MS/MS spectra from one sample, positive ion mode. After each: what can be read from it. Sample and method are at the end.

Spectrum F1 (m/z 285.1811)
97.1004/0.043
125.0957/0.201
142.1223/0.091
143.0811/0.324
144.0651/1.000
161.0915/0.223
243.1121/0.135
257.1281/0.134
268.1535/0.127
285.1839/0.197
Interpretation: C14H25N2O4+; most likely C14H24N2O4 as [M+H]+. No structure assigned. Likely class: Carboxylic acids and derivatives. Confidence 0.80. It comes off at 5.4 min.
Candidates, with the chance of each: CCCCCC=CC(=O)NC(CCC(N)=O)C(=O)OC as [M+H]+ (in silico) (0.15); CCCCCC(O)CC(=O)NC(CCC(N)=O)C(=O)OC as [M+H-H2O]+ (in silico) (0.05); other (0.80)
Peaks: 268.1535: C14H22NO4+; 161.0915: C6H13N2O3+; 144.0651: C6H10NO3+; 143.0811: C6H11N2O2+; 142.1223: C8H16NO+; 125.0957: C8H13O+; 97.1004: C7H13+

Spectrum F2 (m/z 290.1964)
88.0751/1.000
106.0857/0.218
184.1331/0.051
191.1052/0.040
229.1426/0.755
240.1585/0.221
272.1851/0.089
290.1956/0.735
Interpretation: C14H28NO5+; most likely C14H27NO5 as [M+H]+. No structure assigned. Confidence 0.96. It comes off at 5.5 min.
Candidates for C14H27NO5 [M+H]+, with the chance of each: O=C(O)CCCCCCCCC(=O)OCCNCCO (in silico) (0.11); other (0.89)
Peaks: 290.1956: C14H28NO5+ (precursor); 272.1851: C14H26NO4+; 240.1585: C13H22NO3+; 229.1426: C12H21O4+; 191.1052: C12H15O2+; 184.1331: C10H18NO2+; 106.0857: C4H12NO2+; 88.0751: C4H10NO+

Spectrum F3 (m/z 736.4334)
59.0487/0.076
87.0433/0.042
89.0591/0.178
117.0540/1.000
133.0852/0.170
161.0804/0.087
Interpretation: C32H66NO17+; most likely C32H62O17 as [M+NH4]+. No structure assigned. Confidence 0.97. It comes off at 5.6 min.
Candidates for C32H62O17 [M+NH4]+, with the chance of each: CCOC(=O)CCOCCOCCOCCOCCOCCOCCOCCOCCOCCOCCOCCOCCOCC(=O)OC (0.37); COC(=O)CCOCCOCCOCCOCCOCCOCCOCCOCCOCCOCCOCCOCCOCCC(=O)OC (0.19); CCOC(=O)CCOCCOCCOCCOCCOCCOCCOCCOCCOCCOCCOCCOCCOCCC(=O)O (0.04); other (0.40)
Peaks: 161.0804: C7H13O4+; 133.0852: C6H13O3+; 117.0540: C5H9O3+; 89.0591: C4H9O2+; 87.0433: C4H7O2+; 59.0487: C3H7O+

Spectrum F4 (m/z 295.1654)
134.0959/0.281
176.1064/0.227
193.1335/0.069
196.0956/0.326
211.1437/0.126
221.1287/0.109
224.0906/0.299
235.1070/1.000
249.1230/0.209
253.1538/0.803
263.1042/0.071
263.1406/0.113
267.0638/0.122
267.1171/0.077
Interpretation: The ion is C15H23N2O4+. Confidence 0.94. It comes off at 5.6 min.
Peaks: 253.1538: C13H21N2O3+; 249.1230: C13H17N2O3+; 235.1070: C12H15N2O3+; 224.0906: C11H14NO4+; 211.1437: C11H19N2O2+; 196.0956: C10H14NO3+; 193.1335: C11H17N2O+; 176.1064: C11H14NO+; 134.0959: C9H12N+

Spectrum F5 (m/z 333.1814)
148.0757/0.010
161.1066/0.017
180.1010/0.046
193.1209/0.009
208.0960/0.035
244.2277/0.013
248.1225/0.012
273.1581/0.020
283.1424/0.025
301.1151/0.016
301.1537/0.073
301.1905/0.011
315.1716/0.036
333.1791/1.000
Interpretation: The ion is C18H25N2O4+. Confidence 0.99. It comes off at 6.1 min.
Peaks: 333.1791: C18H25N2O4+ (precursor); 301.1537: C17H21N2O3+; 283.1424: C17H19N2O2+; 273.1581: C16H21N2O2+; 208.0960: C11H14NO3+; 193.1209: C12H17O2+; 180.1010: C10H14NO2+; 161.1066: C10H13N2+; 148.0757: C9H10NO+

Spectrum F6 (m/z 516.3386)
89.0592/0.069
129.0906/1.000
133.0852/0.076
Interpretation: C23H50NO11+; most likely C23H46O11 as [M+NH4]+. No structure assigned. Confidence 0.97. It comes off at 6.1 min.
Peaks: 133.0852: C6H13O3+; 129.0906: C7H13O2+; 89.0592: C4H9O2+

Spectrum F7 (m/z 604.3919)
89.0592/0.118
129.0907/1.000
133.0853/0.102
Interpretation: C27H58NO13+; most likely C27H54O13 as [M+NH4]+. No structure assigned. Confidence 0.98. It comes off at 6.3 min.
Candidates for C27H54O13 [M+NH4]+, with the chance of each: CCC(C)C(=O)OCCOCCOCCOCCOCCOCCOCCOCCOCCOCCOCCO (0.23); CC(C)CC(=O)OCCOCCOCCOCCOCCOCCOCCOCCOCCOCCOCCO (in silico) (0.06); CCCCC(=O)OCCOCCOCCOCCOCCOCCOCCOCCOCCOCCOCCO (in silico) (0.05); other (0.66)
Peaks: 133.0853: C6H13O3+; 129.0907: C7H13O2+; 89.0592: C4H9O2+

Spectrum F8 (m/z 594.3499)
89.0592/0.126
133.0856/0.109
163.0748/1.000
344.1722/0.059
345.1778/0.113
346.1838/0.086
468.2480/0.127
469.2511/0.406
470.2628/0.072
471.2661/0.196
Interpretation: The ion is C28H52NO12+. Confidence 0.94. It comes off at 6.4 min.
Peaks: 346.1838: C16H28NO7+; 345.1778: C16H27NO7+•; 163.0748: C10H11O2+; 133.0856: C6H13O3+; 89.0592: C4H9O2+

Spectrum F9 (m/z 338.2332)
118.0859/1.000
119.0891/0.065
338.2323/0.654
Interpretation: C19H32NO4+; most likely C19H31NO4 as [M+H]+. No structure assigned. Likely class: Prenol lipids. Confidence 0.92. It comes off at 6.6 min.
Candidates for C19H31NO4 [M+H]+, with the chance of each: C=C1CCCC2(C)CC3OC(=O)C(CNC(C)(CO)CO)C3CC12 (0.14); C=C1CCCC2(C)CC3OC(=O)C(CN(CCO)CCO)C3CC12 (in silico) (0.13); other (0.73)
Peaks: 338.2323: C19H32NO4+ (precursor); 118.0859: C5H12NO2+

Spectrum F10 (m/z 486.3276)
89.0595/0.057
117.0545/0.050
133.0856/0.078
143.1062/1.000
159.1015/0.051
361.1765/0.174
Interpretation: C22H48NO10+; most likely C22H44O10 as [M+NH4]+. No structure assigned. Confidence 0.94. It comes off at 6.8 min.
Candidates for C22H44O10 [M+NH4]+, with the chance of each: CCCCCC(=O)OCCOCCOCCOCCOCCOCCOCCOCCO (0.53); other (0.47)
Peaks: 159.1015: C8H15O3+; 143.1062: C8H15O2+; 133.0856: C6H13O3+; 117.0545: C5H9O3+; 89.0595: C4H9O2+

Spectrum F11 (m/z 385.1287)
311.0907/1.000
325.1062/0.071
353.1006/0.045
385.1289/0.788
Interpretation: C21H21O7+; most likely C21H20O7 as [M+H]+. No structure assigned. Confidence 0.96. It comes off at 7.0 min.
Peaks: 385.1289: C21H21O7+ (precursor); 353.1006: C20H17O6+; 325.1062: C19H17O5+; 311.0907: C18H15O5+

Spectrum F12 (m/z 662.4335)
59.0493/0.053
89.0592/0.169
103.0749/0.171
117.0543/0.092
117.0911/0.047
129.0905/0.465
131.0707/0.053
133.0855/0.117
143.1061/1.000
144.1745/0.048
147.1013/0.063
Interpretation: C30H64NO14+; most likely C30H60O14 as [M+NH4]+. No structure assigned. Confidence 0.96. It comes off at 7.1 min.
Candidates for C30H60O14 [M+NH4]+, with the chance of each: CCCCCC(=O)OCCOCCOCCOCCOCCOCCOCCOCCOCCOCCOCCOCCO (0.12); C=CCOCCOCCOCCOCCOCCOCCOCCOCCOCCOCCOCCOCCOCCOC (0.04); COCCOCCOCCOCCOCCOCCOCCOCCOCCOCCOCCOCCC(=O)OC(C)(C)C (0.04); other (0.80)
Peaks: 147.1013: C7H15O3+; 143.1061: C8H15O2+; 133.0855: C6H13O3+; 131.0707: C6H11O3+; 129.0905: C7H13O2+; 117.0911: C6H13O2+; 117.0543: C5H9O3+; 103.0749: C5H11O2+; 89.0592: C4H9O2+; 59.0493: C3H7O+

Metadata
Source given for the study: environmental samples
Mass spectrometer: LTQ Orbitrap Elite
Setting: river water (Tijuana River)
Extract: PPL solid-phase extraction
Material: seawater or river water
Method: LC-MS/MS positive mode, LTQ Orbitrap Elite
Site: Tijuana River
Latitude and longitude as deposited: 32.55 N, 117.08 W
Title: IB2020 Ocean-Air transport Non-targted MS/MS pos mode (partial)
